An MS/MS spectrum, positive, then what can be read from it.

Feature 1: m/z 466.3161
76.0403  138
86.0970  81
93.0704  93 <C7H9+>
97.1005  99 <C7H13+>
105.0672  107
109.0640  91 <C7H9O+>
143.1071  133 <C8H15O2+>
159.1177  218
177.0885  97
184.1387  85
199.1086  95
199.1474  89 <C15H19+>
209.1304  107
215.1748  86
227.1382  113
277.0514  114
282.1443  82
290.1782  98
291.1897  136
295.2369  115
309.2505  100
337.2505  572 <C24H33O+>
338.2497  170
393.0846  83
412.2828  1000 <C26H38NO3+ loss of 3 H2O>
413.2887  165
420.2407  109
430.2964  96
Call: Ion formula C26H44NO6+; adduct and structure open. (p = 0.99).

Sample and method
Organism or sample type: Homo sapiens
Mass spectrometer: 6545 Q-TOF LC/MS
Data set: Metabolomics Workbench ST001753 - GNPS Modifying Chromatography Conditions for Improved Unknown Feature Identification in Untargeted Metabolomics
